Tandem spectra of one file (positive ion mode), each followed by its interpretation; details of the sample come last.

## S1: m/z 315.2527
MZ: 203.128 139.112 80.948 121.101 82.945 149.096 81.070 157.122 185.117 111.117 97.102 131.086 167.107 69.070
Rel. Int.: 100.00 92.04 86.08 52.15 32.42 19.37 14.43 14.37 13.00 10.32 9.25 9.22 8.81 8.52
ion: [C10H19O4+] [C9H15O+] - - - [C10H13O+] [C6H9+] [C9H17O2+] [C10H17O3+] [C8H15+] [C7H13+] [C10H11+] [C10H15O2+] [C5H9+]
Result: Ion C18H35O4+, likely [M+H]+ of C18H34O4; structure open. Elutes at 1138 s.
Chance of each structure for C18H34O4 [M+H]+: Dibutyl sebacate, CCCCOC(=O)CCCCCCCCC(=O)OCCCC: 0.28; bis(2-methylpropyl) decanedioate, CC(C)COC(=O)CCCCCCCCC(=O)OCC(C)C: 0.06; 1-O-butyl 10-O-(2-methylpropyl) decanedioate, CCCCOC(=O)CCCCCCCCC(=O)OCC(C)C: 0.03; something else: 0.63

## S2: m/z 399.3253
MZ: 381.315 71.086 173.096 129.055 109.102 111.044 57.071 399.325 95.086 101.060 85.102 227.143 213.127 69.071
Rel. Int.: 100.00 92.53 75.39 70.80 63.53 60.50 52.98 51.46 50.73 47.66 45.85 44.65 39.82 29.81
ion: [C27H41O+ (H2O lost)] [C5H11+] [C12H13O+] - [C8H13+] [C6H7O2+] [C4H9+] [C27H43O2+ (precursor)] [C7H11+] [C5H9O2+] [C6H13+] [C16H19O+] [C15H17O+] [C5H9+]
Result: Composition C27H43O2+; not identified further. Elutes at 1151 s.
Chance of each structure: CC(C)CCCC(C)C1CCC2C3C=CC4=CC(=O)CC(O)C4(C)C3CCC12C as [M+H]+: 0.07; CC(C)CCCC(C)C1CCC2C3=C(CCC21C)C1(C)CCC(=O)C2OC21CC3 as [M+H]+: 0.06; CC(C)CCCC(C)C1CCC2C3C=CC4=CC(=O)C(O)CC4(C)C3CCC12C as [M+H]+: 0.06; DHCEO, CC(C)CCCC(C)C1CCC2C3=CC(=O)C4(O)CC(O)CCC4(C)C3CCC21C as [M+H-H2O]+: 0.06; something else: 0.75

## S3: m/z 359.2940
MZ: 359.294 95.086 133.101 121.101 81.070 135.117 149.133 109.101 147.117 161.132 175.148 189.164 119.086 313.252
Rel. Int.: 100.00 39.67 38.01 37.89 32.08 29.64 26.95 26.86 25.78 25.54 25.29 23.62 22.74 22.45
ion: [C24H39O2+ (precursor)] [C7H11+] [C10H13+] - [C6H9+] [C10H15+] [C11H17+] [C8H13+] [C11H15+] [C12H17+] [C13H19+] [C14H21+] [C9H11+] -
Result: Composition C24H39O2+; not identified further. Elutes at 1154 s.

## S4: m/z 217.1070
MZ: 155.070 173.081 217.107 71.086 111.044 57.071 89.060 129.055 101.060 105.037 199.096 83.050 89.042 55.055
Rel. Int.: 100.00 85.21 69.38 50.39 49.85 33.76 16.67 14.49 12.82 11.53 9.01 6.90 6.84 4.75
ion: [C8H11O3+ (C2H6O2 lost)] [C8H13O4+ (C2H4O lost)] [C10H17O5+ (precursor)] [C5H11+] [C6H7O2+] [C4H9+] [C4H9O2+] [C6H9O3+ (C4H8O2 lost)] [C5H9O2+] - [C10H15O4+ (H2O lost)] [C5H7O+] - [C4H7+]
Result: Composition C10H17O5+; not identified further. Elutes at 1154 s.

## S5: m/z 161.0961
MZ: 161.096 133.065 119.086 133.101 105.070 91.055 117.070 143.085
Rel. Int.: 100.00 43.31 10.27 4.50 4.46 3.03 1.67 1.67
ion: [C11H13O+ (precursor)] [C9H9O+ (C2H4 lost)] [C9H11+ (C2H2O lost)] [C10H13+ (CO lost)] [C8H9+ (C3H4O lost)] [C7H7+ (C4H6O lost)] - -
Result: Composition C11H13O+; not identified further. Elutes at 1167 s.

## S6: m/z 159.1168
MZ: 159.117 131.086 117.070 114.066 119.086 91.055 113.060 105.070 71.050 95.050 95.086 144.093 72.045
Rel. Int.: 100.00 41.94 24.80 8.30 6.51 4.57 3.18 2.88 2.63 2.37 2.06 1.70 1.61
ion: [C12H15+ (precursor)] [C10H11+ (C2H4 lost)] [C9H9+ (C3H6 lost)] - [C9H11+ (C3H4 lost)] [C7H7+ (C5H8 lost)] - [C8H9+ (C4H6 lost)] - - [C7H11+ (C5H4 lost)] - -
Result: Composition C12H15+; not identified further. May be an in-source fragment. Elutes at 1174 s.

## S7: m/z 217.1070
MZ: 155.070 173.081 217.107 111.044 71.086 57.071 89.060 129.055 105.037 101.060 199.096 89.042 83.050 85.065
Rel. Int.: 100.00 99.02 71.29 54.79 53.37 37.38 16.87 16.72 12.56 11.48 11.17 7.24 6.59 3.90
ion: [C8H11O3+ (C2H6O2 lost)] [C8H13O4+ (C2H4O lost)] [C10H17O5+ (precursor)] [C6H7O2+] [C5H11+] [C4H9+] [C4H9O2+] [C6H9O3+ (C4H8O2 lost)] - [C5H9O2+] [C10H15O4+ (H2O lost)] - [C5H7O+] -
Result: Composition C10H17O5+; not identified further. Elutes at 1187 s.

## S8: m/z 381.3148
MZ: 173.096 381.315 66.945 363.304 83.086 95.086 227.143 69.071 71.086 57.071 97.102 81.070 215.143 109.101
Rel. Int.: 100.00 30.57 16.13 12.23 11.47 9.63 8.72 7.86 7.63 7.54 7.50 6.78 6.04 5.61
ion: [C12H13O+] [C27H41O+ (precursor)] - - [C6H11+] [C7H11+] [C16H19O+] [C5H9+] [C5H11+] [C4H9+] [C7H13+] [C6H9+] [C15H19O+] [C8H13+]
Result: The ion is best explained as C27H41O+. Elutes at 1188 s.

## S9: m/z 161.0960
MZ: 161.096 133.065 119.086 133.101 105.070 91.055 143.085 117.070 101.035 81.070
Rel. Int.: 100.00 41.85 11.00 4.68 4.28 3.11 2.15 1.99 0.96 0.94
ion: [C11H13O+ (precursor)] [C9H9O+ (C2H4 lost)] [C9H11+ (C2H2O lost)] [C10H13+ (CO lost)] [C8H9+ (C3H4O lost)] [C7H7+ (C4H6O lost)] [C11H11+ (H2O lost)] [C9H9+ (C2H4O lost)] - -
Result: Composition C11H13O+; not identified further. Elutes at 1200 s.

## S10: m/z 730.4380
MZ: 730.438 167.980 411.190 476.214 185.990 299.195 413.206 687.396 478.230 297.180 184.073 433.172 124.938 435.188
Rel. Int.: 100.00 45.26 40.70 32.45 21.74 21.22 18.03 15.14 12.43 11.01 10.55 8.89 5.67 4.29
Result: Unassigned. Elutes at 1204 s.

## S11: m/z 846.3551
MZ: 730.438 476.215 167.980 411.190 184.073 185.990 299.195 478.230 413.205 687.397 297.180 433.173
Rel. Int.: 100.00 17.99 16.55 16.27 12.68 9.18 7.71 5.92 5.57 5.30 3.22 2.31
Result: No confident match or formula. Elutes at 1207 s.

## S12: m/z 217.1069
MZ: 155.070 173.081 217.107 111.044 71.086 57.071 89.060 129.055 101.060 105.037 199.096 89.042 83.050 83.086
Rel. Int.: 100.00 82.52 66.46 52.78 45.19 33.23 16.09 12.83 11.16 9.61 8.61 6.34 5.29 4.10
ion: [C8H11O3+ (C2H6O2 lost)] [C8H13O4+ (C2H4O lost)] [C10H17O5+ (precursor)] [C6H7O2+] [C5H11+] [C4H9+] [C4H9O2+] [C6H9O3+ (C4H8O2 lost)] [C5H9O2+] - [C10H15O4+ (H2O lost)] - [C5H7O+] [C6H11+]
Result: Composition C10H17O5+; not identified further. Elutes at 1220 s.

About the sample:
Study organism: Bathymodiolus antarcticus|1684310
Instrument: Q Exactive
Preparation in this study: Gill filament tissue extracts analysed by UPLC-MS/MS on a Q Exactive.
Material: gill filament
Dataset: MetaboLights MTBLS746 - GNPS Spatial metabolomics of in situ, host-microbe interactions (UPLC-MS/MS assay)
